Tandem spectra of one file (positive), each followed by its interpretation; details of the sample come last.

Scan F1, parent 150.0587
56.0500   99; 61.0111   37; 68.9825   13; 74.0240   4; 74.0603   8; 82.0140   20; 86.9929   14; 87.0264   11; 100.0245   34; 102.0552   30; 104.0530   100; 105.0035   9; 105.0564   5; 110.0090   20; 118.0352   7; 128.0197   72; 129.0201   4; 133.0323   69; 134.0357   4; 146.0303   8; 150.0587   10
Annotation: [M+H]+ of C5H11NO2S: Methionine, CSCCC(N)C(=O)O. Estimated probability 0.92. RT 19 s.
Ranked candidates for C5H11NO2S [M+H]+: 0.92 Methionine, CSCCC(N)C(=O)O; 0.08 none of these
Peaks: 150.0587 C5H12NO2S+ (precursor); 133.0323 C5H9O2S+; 104.0530 C4H10NS+; 102.0552 C4H8NO2+; 87.0264 C4H7S+; 74.0603 C3H8NO+; 74.0240 C2H4NO2+; 61.0111 C2H5S+; 56.0500 C3H6N+

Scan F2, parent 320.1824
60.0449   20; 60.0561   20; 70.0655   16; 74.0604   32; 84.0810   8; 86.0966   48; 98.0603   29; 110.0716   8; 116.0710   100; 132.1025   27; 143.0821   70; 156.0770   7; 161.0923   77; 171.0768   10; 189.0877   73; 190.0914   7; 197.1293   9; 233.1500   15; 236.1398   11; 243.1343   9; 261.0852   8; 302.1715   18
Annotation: C13H26N3O6+; most likely C13H25N3O6 as [M+H]+. No structure assigned. Class: Carboxylic acids and derivatives. Estimated probability 0.97. RT 47 s.
Ranked candidates for C13H25N3O6 [M+H]+: 0.11 Ser-Thr-Ile, CCC(C)C(NC(=O)C(NC(=O)C(N)CO)C(C)O)C(=O)O; 0.10 Ser-Thr-Leu, CC(C)CC(NC(=O)C(NC(=O)C(N)CO)C(C)O)C(=O)O; 0.79 none of these
Peaks: 302.1715 C13H24N3O5+; 243.1343 C11H19N2O4+; 236.1398 C12H18N3O2+; 233.1500 C10H21N2O4+; 197.1293 C10H17N2O2+; 189.0877 C7H13N2O4+; 171.0768 C7H11N2O3+; 161.0923 C6H13N2O3+; 156.0770 C6H10N3O2+; 143.0821 C6H11N2O2+; 132.1025 C6H14NO2+; 116.0710 C5H10NO2+; 110.0716 C5H8N3+; 98.0603 C5H8NO+; 86.0966 C5H12N+; 84.0810 C5H10N+; 74.0604 C3H8NO+; 70.0655 C4H8N+; 60.0449 C2H6NO+

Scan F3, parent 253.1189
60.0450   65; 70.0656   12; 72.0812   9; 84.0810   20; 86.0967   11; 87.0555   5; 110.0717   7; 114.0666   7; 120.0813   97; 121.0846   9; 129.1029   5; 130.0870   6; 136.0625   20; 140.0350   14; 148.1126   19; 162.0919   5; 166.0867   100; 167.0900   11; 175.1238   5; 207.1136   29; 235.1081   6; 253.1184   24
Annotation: [M+H]+ of C12H16N2O4. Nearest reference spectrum Ser-phe, NC(CO)C(=O)NC(Cc1ccccc1)C(=O)O; the fit is partial, so an isomer is as likely. Class: Organic acids and derivatives > Carboxylic acids and derivatives. RT 52 s.
Peaks: 253.1184 C12H17N2O4+ (precursor); 235.1081 C12H15N2O3+; 207.1136 C11H15N2O2+; 166.0867 C9H12NO2+; 162.0919 C10H12NO+; 130.0870 C6H12NO2+; 129.1029 C6H13N2O+; 120.0813 C8H10N+; 87.0555 C3H7N2O+; 86.0967 C5H12N+; 84.0810 C5H10N+; 72.0812 C4H10N+; 70.0656 C4H8N+; 60.0450 C2H6NO+

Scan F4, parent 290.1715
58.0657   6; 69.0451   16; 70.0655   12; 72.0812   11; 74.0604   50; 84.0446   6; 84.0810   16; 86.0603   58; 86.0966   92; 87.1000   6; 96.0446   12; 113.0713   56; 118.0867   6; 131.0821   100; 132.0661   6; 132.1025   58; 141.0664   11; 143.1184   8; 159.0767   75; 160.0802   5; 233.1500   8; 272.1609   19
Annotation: C12H24N3O5+; most likely C12H23N3O5 as [M+H]+. No structure assigned. Estimated probability 0.97. RT 45 s.
Ranked candidates for C12H23N3O5 [M+H]+: 0.12 Gly-Thr-Leu, CC(C)CC(NC(=O)C(NC(=O)CN)C(C)O)C(=O)O; 0.03 Ser-Ala-Leu, CC(C)CC(NC(=O)C(C)NC(=O)C(N)CO)C(=O)O; 0.85 none of these
Peaks: 272.1609 C12H22N3O4+; 233.1500 C10H21N2O4+; 159.0767 C6H11N2O3+; 143.1184 C7H15N2O+; 141.0664 C6H9N2O2+; 132.1025 C6H14NO2+; 132.0661 C5H10NO3+; 131.0821 C5H11N2O2+; 118.0867 C5H12NO2+; 113.0713 C5H9N2O+; 96.0446 C5H6NO+; 86.0966 C5H12N+; 86.0603 C4H8NO+; 84.0810 C5H10N+; 84.0446 C4H6NO+; 74.0604 C3H8NO+; 72.0812 C4H10N+; 70.0655 C4H8N+; 69.0451 C3H5N2+; 58.0657 C3H8N+

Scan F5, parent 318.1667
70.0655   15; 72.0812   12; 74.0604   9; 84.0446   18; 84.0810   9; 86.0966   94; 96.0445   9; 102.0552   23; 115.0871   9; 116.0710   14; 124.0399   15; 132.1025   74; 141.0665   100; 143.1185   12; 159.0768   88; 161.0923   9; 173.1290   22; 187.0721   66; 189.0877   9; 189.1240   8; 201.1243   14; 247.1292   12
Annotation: C13H24N3O6+; most likely C13H23N3O6 as [M+H]+. No structure assigned. Class: Carboxylic acids and derivatives. Estimated probability 0.99. RT 55 s.
Ranked candidates for C13H23N3O6 [M+H]+: 0.10 Gly-Glu-Ile, CCC(C)C(NC(=O)C(CCC(=O)O)NC(=O)CN)C(=O)O; 0.09 Gly-Glu-Leu, CC(C)CC(NC(=O)C(CCC(=O)O)NC(=O)CN)C(=O)O; 0.81 none of these
Peaks: 247.1292 C10H19N2O5+; 201.1243 C9H17N2O3+; 189.1240 C8H17N2O3+; 189.0877 C7H13N2O4+; 187.0721 C7H11N2O4+; 173.1290 C8H17N2O2+; 161.0923 C6H13N2O3+; 159.0768 C6H11N2O3+; 143.1185 C7H15N2O+; 141.0665 C6H9N2O2+; 132.1025 C6H14NO2+; 124.0399 C6H6NO2+; 116.0710 C5H10NO2+; 115.0871 C5H11N2O+; 102.0552 C4H8NO2+; 96.0445 C5H6NO+; 86.0966 C5H12N+; 84.0810 C5H10N+; 84.0446 C4H6NO+; 74.0604 C3H8NO+; 72.0812 C4H10N+; 70.0655 C4H8N+

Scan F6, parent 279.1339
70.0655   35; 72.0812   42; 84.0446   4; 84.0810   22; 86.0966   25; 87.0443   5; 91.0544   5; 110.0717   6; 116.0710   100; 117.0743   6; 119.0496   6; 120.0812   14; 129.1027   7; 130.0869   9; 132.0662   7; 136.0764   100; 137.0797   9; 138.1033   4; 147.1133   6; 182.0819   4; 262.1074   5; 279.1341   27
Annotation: [M+H]+ of C14H18N2O4. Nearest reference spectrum tyrosyl-proline, NC(Cc1ccc(O)cc1)C(=O)N1CCCC1C(=O)O; the fit is partial, so an isomer is as likely. Class: Carboxylic acids and derivatives. RT 50 s.
Peaks: 279.1341 C14H19N2O4+ (precursor); 262.1074 C14H16NO4+; 136.0764 C8H10NO+; 120.0812 C8H10N+; 119.0496 C8H7O+; 116.0710 C5H10NO2+; 91.0544 C7H7+; 86.0966 C5H12N+; 84.0810 C5H10N+; 84.0446 C4H6NO+; 72.0812 C4H10N+; 70.0655 C4H8N+

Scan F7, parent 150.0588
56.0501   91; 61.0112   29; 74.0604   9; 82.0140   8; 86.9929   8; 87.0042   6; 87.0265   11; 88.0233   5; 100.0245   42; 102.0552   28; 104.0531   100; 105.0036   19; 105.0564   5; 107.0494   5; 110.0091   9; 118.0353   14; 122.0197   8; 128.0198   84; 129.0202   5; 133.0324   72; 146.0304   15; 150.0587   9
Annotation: [M+H]+ of C5H11NO2S: Methionine, CSCCC(N)C(=O)O. Class: Carboxylic acids and derivatives. Estimated probability 0.96. RT 56 s.
Ranked candidates for C5H11NO2S [M+H]+: 0.96 Methionine, CSCCC(N)C(=O)O; 0.04 none of these
Peaks: 150.0587 C5H12NO2S+ (precursor); 133.0324 C5H9O2S+; 104.0531 C4H10NS+; 102.0552 C4H8NO2+; 87.0265 C4H7S+; 74.0604 C3H8NO+; 61.0112 C2H5S+; 56.0501 C3H6N+

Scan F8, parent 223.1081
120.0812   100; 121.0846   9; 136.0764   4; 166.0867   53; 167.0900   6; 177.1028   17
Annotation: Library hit: Glycyl-L-phenylalanine; C11H14N2O3; [M+H]+; NCC(=O)NC(Cc1ccccc1)C(=O)O. RT 57 s.
Peaks: 177.1028 C10H13N2O+; 166.0867 C9H12NO2+ (piece *NC(Cc1ccccc1)C(=O)O); 120.0812 C8H10N+ phenylalanine immonium

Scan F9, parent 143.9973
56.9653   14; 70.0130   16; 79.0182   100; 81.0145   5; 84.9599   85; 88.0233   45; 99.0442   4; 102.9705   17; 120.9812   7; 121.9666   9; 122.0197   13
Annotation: Unassigned. RT 7 s.

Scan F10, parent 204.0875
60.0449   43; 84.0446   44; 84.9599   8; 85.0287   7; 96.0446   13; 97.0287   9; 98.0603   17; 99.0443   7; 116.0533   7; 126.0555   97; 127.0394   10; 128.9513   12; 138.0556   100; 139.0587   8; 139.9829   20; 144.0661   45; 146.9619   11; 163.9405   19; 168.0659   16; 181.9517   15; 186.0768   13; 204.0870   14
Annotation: Ion formula C8H14NO5+; adduct and structure open. Estimated probability 1.00. RT 3 s.
Peaks: 204.0870 C8H14NO5+ (precursor); 186.0768 C8H12NO4+; 168.0659 C8H10NO3+; 144.0661 C6H10NO3+; 138.0556 C7H8NO2+; 127.0394 C6H7O3+; 126.0555 C6H8NO2+; 99.0443 C5H7O2+; 98.0603 C5H8NO+; 97.0287 C5H5O2+; 96.0446 C5H6NO+; 85.0287 C4H5O2+; 84.0446 C4H6NO+; 60.0449 C2H6NO+

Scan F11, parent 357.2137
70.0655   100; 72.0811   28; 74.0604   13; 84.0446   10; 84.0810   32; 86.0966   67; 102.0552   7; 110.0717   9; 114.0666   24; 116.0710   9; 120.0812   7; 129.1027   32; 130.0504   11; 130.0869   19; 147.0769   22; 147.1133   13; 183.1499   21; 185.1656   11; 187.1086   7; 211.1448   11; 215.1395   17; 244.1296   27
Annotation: C16H29N4O5+; most likely C16H28N4O5 as [M+H]+. No structure assigned. Estimated probability 0.97. RT 37 s.
Peaks: 244.1296 C10H18N3O4+; 215.1395 C10H19N2O3+; 211.1448 C11H19N2O2+; 187.1086 C8H15N2O3+; 185.1656 C10H21N2O+; 183.1499 C10H19N2O+; 147.1133 C6H15N2O2+; 147.0769 C5H11N2O3+; 130.0869 C6H12NO2+; 130.0504 C5H8NO3+; 129.1027 C6H13N2O+; 120.0812 C8H10N+; 116.0710 C5H10NO2+; 114.0666 C4H8N3O+; 110.0717 C5H8N3+; 102.0552 C4H8NO2+; 86.0966 C5H12N+; 84.0810 C5H10N+; 84.0446 C4H6NO+; 74.0604 C3H8NO+; 72.0811 C4H10N+; 70.0655 C4H8N+

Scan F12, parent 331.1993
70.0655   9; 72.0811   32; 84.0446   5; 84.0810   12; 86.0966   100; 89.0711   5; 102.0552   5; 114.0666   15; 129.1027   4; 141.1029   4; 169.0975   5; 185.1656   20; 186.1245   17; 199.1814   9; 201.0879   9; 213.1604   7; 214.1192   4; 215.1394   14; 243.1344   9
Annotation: C14H27N4O5+; most likely C14H26N4O5 as [M+H]+. No structure assigned. Estimated probability 0.96. RT 49 s.
Peaks: 243.1344 C11H19N2O4+; 215.1394 C10H19N2O3+; 214.1192 C9H16N3O3+; 213.1604 C11H21N2O2+; 201.0879 C8H13N2O4+; 199.1814 C11H23N2O+; 186.1245 C8H16N3O2+; 185.1656 C10H21N2O+; 169.0975 C8H13N2O2+; 141.1029 C7H13N2O+; 129.1027 C6H13N2O+; 114.0666 C4H8N3O+; 102.0552 C4H8NO2+; 89.0711 C3H9N2O+; 86.0966 C5H12N+; 84.0810 C5H10N+; 84.0446 C4H6NO+; 72.0811 C4H10N+; 70.0655 C4H8N+

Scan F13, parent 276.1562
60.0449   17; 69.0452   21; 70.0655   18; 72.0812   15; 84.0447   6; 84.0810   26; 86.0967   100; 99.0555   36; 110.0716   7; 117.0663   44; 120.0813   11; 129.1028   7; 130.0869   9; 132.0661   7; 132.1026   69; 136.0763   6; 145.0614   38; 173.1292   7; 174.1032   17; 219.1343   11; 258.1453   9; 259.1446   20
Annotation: C11H22N3O5+; most likely C11H21N3O5 as [M+H]+. No structure assigned. Estimated probability 0.98. RT 38 s.
Ranked candidates for C11H21N3O5 [M+H]+: 0.41 Gly-Ser-Leu, CC(C)CC(NC(=O)C(CO)NC(=O)CN)C(=O)O; 0.06 Gly-Ser-Ile, CCC(C)C(NC(=O)C(CO)NC(=O)CN)C(=O)O; 0.53 none of these
Peaks: 258.1453 C11H20N3O4+; 219.1343 C9H19N2O4+; 174.1032 C10H12N3+; 173.1292 C8H17N2O2+; 145.0614 C5H9N2O3+; 136.0763 C8H10NO+; 132.1026 C6H14NO2+; 132.0661 C5H10NO3+; 130.0869 C6H12NO2+; 129.1028 C6H13N2O+; 120.0813 C8H10N+; 117.0663 C4H9N2O2+; 110.0716 C5H8N3+; 99.0555 C4H7N2O+; 86.0967 C5H12N+; 84.0810 C5H10N+; 84.0447 C4H6NO+; 72.0812 C4H10N+; 70.0655 C4H8N+; 69.0452 C3H5N2+; 60.0449 C2H6NO+

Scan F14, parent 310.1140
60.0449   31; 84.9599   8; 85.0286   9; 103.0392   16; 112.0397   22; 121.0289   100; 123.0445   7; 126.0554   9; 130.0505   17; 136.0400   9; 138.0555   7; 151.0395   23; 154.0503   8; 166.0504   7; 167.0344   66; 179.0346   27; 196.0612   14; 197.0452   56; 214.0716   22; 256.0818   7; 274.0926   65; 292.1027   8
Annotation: Level 2: N-acetylneuraminate | C11H19NO9 | [M+H]+ | CC(=O)NC1C(O)CC(O)(C(=O)O)OC1C(O)C(O)CO The spectrum does not separate it from Aceneuramic acid (CC(=O)NC(C(O)CC(=O)C(=O)O)C(O)C(O)C(O)CO). Compound class: Organic oxygen compounds / Organooxygen compounds. RT 12 s.
Peaks: 292.1027 C11H18NO8+; 274.0926 C11H16NO7+; 256.0818 C11H14NO6+; 214.0716 C9H12NO5+; 197.0452 C9H9O5+; 196.0612 C9H10NO4+; 179.0346 C9H7O4+; 167.0344 C8H7O4+; 166.0504 C8H8NO3+; 154.0503 C7H8NO3+; 151.0395 C8H7O3+; 138.0555 C7H8NO2+; 136.0400 C7H6NO2+; 130.0505 C5H8NO3+; 126.0554 C6H8NO2+; 123.0445 C7H7O2+; 121.0289 C7H5O2+; 112.0397 C5H6NO2+; 103.0392 C4H7O3+; 85.0286 C4H5O2+; 60.0449 C2H6NO+

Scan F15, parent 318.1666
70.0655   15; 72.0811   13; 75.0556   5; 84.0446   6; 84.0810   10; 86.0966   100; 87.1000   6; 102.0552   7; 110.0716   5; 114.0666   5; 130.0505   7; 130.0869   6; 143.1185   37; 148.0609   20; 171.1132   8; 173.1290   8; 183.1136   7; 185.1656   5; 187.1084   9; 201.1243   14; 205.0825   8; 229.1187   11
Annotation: C13H24N3O6+; most likely C13H23N3O6 as [M+H]+. No structure assigned. Estimated probability 0.99. RT 34 s.
Peaks: 229.1187 C10H17N2O4+; 205.0825 C7H13N2O5+; 201.1243 C9H17N2O3+; 187.1084 C8H15N2O3+; 185.1656 C10H21N2O+; 183.1136 C9H15N2O2+; 173.1290 C8H17N2O2+; 171.1132 C8H15N2O2+; 148.0609 C5H10NO4+; 143.1185 C7H15N2O+; 130.0869 C6H12NO2+; 130.0505 C5H8NO3+; 114.0666 C4H8N3O+; 110.0716 C5H8N3+; 102.0552 C4H8NO2+; 86.0966 C5H12N+; 84.0810 C5H10N+; 84.0446 C4H6NO+; 75.0556 C2H7N2O+; 72.0811 C4H10N+; 70.0655 C4H8N+

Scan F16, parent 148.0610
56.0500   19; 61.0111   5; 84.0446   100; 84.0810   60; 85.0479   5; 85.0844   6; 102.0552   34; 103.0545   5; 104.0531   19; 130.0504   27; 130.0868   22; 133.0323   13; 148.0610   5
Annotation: [M+H]+ of C5H9NO4: glutamic acid, NC(CCC(=O)O)C(=O)O. Class: Carboxylic acids and derivatives. Estimated probability 0.99. RT 44 s.
Ranked candidates for C5H9NO4 [M+H]+: 0.99 glutamic acid, NC(CCC(=O)O)C(=O)O; 0.01 none of these
Peaks: 148.0610 C5H10NO4+ (precursor); 130.0504 C5H8NO3+; 102.0552 C4H8NO2+; 84.0446 C4H6NO+; 56.0500 C3H6N+

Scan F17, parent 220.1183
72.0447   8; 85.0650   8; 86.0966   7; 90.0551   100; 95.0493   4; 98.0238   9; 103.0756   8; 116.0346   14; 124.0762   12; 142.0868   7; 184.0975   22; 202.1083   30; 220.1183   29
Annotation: pantothenic acid, C9H17NO5, [M+H]+, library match (level 2). SMILES CC(C)(CO)C(O)C(=O)NCCC(=O)O. RT 33 s.
Peaks: 220.1183 C9H18NO5+ (precursor); 202.1083 C9H16NO4+; 184.0975 C9H14NO3+; 142.0868 C7H12NO2+; 124.0762 C7H10NO+; 116.0346 C4H6NO3+ (piece *C(=O)NCCC(=O)O); 103.0756 C5H11O2+ (piece *C(O)C(C)(C)CO); 98.0238 C4H4NO2+; 95.0493 C6H7O+; 90.0551 C3H8NO2+; 86.0966 C5H12N+; 85.0650 C5H9O+; 72.0447 C3H6NO+

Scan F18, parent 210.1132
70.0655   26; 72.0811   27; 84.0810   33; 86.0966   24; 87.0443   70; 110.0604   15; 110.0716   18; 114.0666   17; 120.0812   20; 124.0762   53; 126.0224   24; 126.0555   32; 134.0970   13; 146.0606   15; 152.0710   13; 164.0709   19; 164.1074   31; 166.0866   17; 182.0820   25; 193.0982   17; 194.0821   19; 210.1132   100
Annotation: Ion formula C11H16NO3+; adduct and structure open. Estimated probability 0.99. RT 36 s.
Peaks: 210.1132 C11H16NO3+ (precursor); 194.0821 C10H12NO3+; 182.0820 C9H12NO3+; 166.0866 C9H12NO2+; 164.1074 C10H14NO+; 164.0709 C9H10NO2+; 152.0710 C8H10NO2+; 146.0606 C9H8NO+; 134.0970 C9H12N+; 126.0555 C6H8NO2+; 124.0762 C7H10NO+; 120.0812 C8H10N+; 110.0604 C6H8NO+; 87.0443 C4H7O2+; 86.0966 C5H12N+; 84.0810 C5H10N+; 72.0811 C4H10N+; 70.0655 C4H8N+

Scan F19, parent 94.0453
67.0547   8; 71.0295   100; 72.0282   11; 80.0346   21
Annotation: Not annotated. RT 8 s.

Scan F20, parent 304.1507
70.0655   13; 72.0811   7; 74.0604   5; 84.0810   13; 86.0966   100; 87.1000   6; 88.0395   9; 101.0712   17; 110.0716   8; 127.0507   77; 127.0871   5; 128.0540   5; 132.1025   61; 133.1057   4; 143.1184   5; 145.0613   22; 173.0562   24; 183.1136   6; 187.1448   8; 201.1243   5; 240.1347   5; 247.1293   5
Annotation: C12H22N3O6+; most likely C12H21N3O6 as [M+H]+. No structure assigned. Estimated probability 0.97. RT 42 s.
Ranked candidates for C12H21N3O6 [M+H]+: 0.11 Gly-Asp-Leu, CC(C)CC(NC(=O)C(CC(=O)O)NC(=O)CN)C(=O)O; 0.11 Gly-Asp-Ile, CCC(C)C(NC(=O)C(CC(=O)O)NC(=O)CN)C(=O)O; 0.78 none of these
Peaks: 247.1293 C10H19N2O5+; 240.1347 C11H18N3O3+; 201.1243 C9H17N2O3+; 187.1448 C9H19N2O2+; 183.1136 C9H15N2O2+; 173.0562 C6H9N2O4+; 145.0613 C5H9N2O3+; 143.1184 C7H15N2O+; 132.1025 C6H14NO2+; 127.0871 C6H11N2O+; 127.0507 C5H7N2O2+; 110.0716 C5H8N3+; 101.0712 C4H9N2O+; 88.0395 C3H6NO2+; 86.0966 C5H12N+; 84.0810 C5H10N+; 74.0604 C3H8NO+; 72.0811 C4H10N+; 70.0655 C4H8N+

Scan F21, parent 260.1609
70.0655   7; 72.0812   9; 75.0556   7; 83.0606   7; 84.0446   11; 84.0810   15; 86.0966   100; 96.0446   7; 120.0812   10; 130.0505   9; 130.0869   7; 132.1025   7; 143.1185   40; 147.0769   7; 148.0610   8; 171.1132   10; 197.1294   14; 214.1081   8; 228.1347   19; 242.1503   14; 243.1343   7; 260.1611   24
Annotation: C11H22N3O4+; most likely C11H21N3O4 as [M+H]+. No structure assigned. Estimated probability 0.98. RT 34 s.
Peaks: 260.1611 C11H22N3O4+ (precursor); 243.1343 C11H19N2O4+; 242.1503 C11H20N3O3+; 228.1347 C10H18N3O3+; 214.1081 C10H16NO4+; 197.1294 C10H17N2O2+; 171.1132 C8H15N2O2+; 148.0610 C5H10NO4+; 147.0769 C5H11N2O3+; 143.1185 C7H15N2O+; 132.1025 C6H14NO2+; 130.0869 C6H12NO2+; 130.0505 C5H8NO3+; 120.0812 C8H10N+; 96.0446 C5H6NO+; 86.0966 C5H12N+; 84.0810 C5H10N+; 84.0446 C4H6NO+; 83.0606 C4H7N2+; 75.0556 C2H7N2O+; 72.0812 C4H10N+; 70.0655 C4H8N+

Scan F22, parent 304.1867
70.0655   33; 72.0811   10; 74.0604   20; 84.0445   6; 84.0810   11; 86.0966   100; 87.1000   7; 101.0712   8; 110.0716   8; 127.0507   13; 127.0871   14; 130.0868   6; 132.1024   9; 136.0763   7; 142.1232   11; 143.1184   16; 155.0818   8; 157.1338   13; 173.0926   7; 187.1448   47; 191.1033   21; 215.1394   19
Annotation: C13H26N3O5+; most likely C13H25N3O5 as [M+H]+. No structure assigned. Class: Polypeptides. Estimated probability 0.98. RT 36 s.
Ranked candidates for C13H25N3O5 [M+H]+: 0.45 Ile-Thr-Ala, CCC(C)C(N)C(=O)NC(C(=O)NC(C)C(=O)O)C(C)O; 0.06 Leu-Thr-Ala, CC(C)CC(N)C(=O)NC(C(=O)NC(C)C(=O)O)C(C)O; 0.49 none of these
Peaks: 215.1394 C10H19N2O3+; 191.1033 C7H15N2O4+; 187.1448 C9H19N2O2+; 173.0926 C7H13N2O3+; 157.1338 C8H17N2O+; 155.0818 C7H11N2O2+; 143.1184 C7H15N2O+; 142.1232 C8H16NO+; 136.0763 C8H10NO+; 132.1024 C6H14NO2+; 130.0868 C6H12NO2+; 127.0871 C6H11N2O+; 127.0507 C5H7N2O2+; 110.0716 C5H8N3+; 101.0712 C4H9N2O+; 86.0966 C5H12N+; 84.0810 C5H10N+; 84.0445 C4H6NO+; 74.0604 C3H8NO+; 72.0811 C4H10N+; 70.0655 C4H8N+

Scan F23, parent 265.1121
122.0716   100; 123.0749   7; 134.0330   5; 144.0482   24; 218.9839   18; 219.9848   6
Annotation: Ion formula C12H17N4OS+; adduct and structure open. Class: Diazines. Estimated probability 1.00. RT 18 s.
Peaks: 144.0482 C6H10NOS+; 122.0716 C6H8N3+

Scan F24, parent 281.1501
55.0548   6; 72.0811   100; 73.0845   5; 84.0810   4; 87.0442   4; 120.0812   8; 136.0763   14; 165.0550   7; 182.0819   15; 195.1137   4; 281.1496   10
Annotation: Formula C14H20N2O4, ion [M+H]+. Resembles Val-Tyr (CC(C)C(N)C(=O)NC(Cc1ccc(O)cc1)C(=O)O) but not peak for peak; possibly an isomer. Compound class: Organic acids and derivatives > Carboxylic acids and derivatives. RT 37 s.
Peaks: 281.1496 C14H21N2O4+ (precursor); 182.0819 C9H12NO3+; 165.0550 C9H9O3+; 136.0763 C8H10NO+; 72.0811 C4H10N+; 55.0548 C4H7+

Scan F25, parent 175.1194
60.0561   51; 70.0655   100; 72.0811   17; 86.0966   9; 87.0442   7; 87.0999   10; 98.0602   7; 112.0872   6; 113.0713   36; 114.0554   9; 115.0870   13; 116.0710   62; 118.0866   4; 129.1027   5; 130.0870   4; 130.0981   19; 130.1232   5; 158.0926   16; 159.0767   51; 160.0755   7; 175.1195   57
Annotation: Formula C6H14N4O2, ion [M+H]+. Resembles Arginine (N=C(N)NCCCC(N)C(=O)O) but not peak for peak; possibly an isomer. RT 26 s.
Peaks: 175.1195 C6H15N4O2+ (precursor); 158.0926 C6H12N3O2+; 130.0981 C5H12N3O+; 116.0710 C5H10NO2+; 115.0870 C5H11N2O+; 113.0713 C5H9N2O+; 112.0872 C5H10N3+; 98.0602 C5H8NO+; 72.0811 C4H10N+; 70.0655 C4H8N+

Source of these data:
Organism or sample type: Mus musculus
MS platform: Q Exactive
Preparation in this study: Fecal extracts analysed by untargeted LC-MS/MS on a Q Exactive; raw data converted to mzXML and processed with GNPS and MZmine feature detection.
Material: feces
Study: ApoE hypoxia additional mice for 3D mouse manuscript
